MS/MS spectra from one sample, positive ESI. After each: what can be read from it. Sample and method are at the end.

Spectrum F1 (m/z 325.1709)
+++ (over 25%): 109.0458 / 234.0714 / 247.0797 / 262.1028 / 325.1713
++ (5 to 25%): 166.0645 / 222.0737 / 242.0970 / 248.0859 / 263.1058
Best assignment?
[M+H]+, C20H21FN2O, CN(C)CCCC1(c2ccc(F)cc2)OCc2cc(C#N)ccc21, Citalopram [level 2]. Eluted at 223 s.
Peaks: 325.1713 precursor; 262.1028 C18H13FN+ (loss of C2H9NO); 247.0797 C17H10FN+•; 242.0970 C15H13FNO+ (loss of C5H9N); 166.0645 C12H8N+; 109.0458 C7H6F+ fluorobenzyl

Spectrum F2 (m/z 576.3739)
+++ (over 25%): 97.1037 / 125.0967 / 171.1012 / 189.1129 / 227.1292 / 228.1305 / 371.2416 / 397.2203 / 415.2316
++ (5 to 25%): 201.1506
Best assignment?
Ion formula C29H54NO10+; adduct and structure open. Estimated probability 1.00. Eluted at 379 s.
Peaks: 415.2316 C21H35O8+; 371.2416 C20H35O6+; 227.1292 C12H19O4+; 201.1506 C14H19N+•; 189.1129 C9H17O4+; 171.1012 C9H15O3+; 125.0967 C8H13O+

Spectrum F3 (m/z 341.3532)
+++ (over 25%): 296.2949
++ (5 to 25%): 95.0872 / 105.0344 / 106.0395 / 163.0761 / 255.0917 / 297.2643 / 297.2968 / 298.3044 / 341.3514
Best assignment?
C21H45N2O+; most likely C21H44N2O as [M+H]+. No structure assigned. Likely class: Fatty Acyls. Estimated probability 0.92. Eluted at 364 s.
Peaks: 341.3514 precursor; 296.2949 C19H38NO+ (loss of C2H7N)
Possible structures for C21H44N2O [M+H]+ (probability): N-[3-(dimethylamino)propyl]hexadecanamide, CCCCCCCCCCCCCCCC(=O)NCCCN(C)C: 45%; N-[2-(dimethylamino)ethyl]heptadecanamide, CCCCCCCCCCCCCCCCC(=O)NCCN(C)C: 5%; none of these: 50%

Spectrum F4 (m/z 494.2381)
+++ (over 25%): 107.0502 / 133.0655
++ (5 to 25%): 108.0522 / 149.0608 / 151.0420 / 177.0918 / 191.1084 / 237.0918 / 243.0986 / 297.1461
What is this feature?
[M+NH4]+ of C25H32O9. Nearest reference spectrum 1,7-bis(4-hydroxyphenyl)-5-[(2R,3R,4S,5S,6R)-3,4,5-trihydroxy-6-(hydroxymethyl)oxan-2-yl]oxyheptan-3-one, O=C(CCc1ccc(O)cc1)CC(CCc1ccc(O)cc1)OC1OC(CO)C(O)C(O)C1O; the fit is partial, so an isomer is as likely. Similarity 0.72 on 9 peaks. Eluted at 194 s.
Peaks: 177.0918 C11H13O2+; 149.0608 C9H9O2+; 133.0655 C9H9O+; 107.0502 C7H7O+

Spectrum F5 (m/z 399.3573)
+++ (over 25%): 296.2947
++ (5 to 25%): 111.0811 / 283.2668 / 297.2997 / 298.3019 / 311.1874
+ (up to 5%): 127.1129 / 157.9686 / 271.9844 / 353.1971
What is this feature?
C23H47N2O3+; most likely C23H46N2O3 as [M+H]+. No structure assigned. Estimated probability 0.94. Eluted at 368 s.
Peaks: 296.2947 C19H38NO+; 111.0811 C7H11O+
Possible structures for C23H46N2O3 [M+H]+ (probability): pendecamaine, CCCCCCCCCCCCCCCC(=O)NCCC[N+](C)(C)CC(=O)[O-]: 46%; none of these: 54%

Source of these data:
Source: Homo sapiens
Acquired on: maXis
Sample metadata: extract: methanol 100%; side: Left; clinical group: transplant recipients, chronic illness; material: face skin swab; time: clinic visit; method: reverse phase C18, ESI positive, maXis Impact HD; treatment: immunosuppressant therapy after organ transplant
Study: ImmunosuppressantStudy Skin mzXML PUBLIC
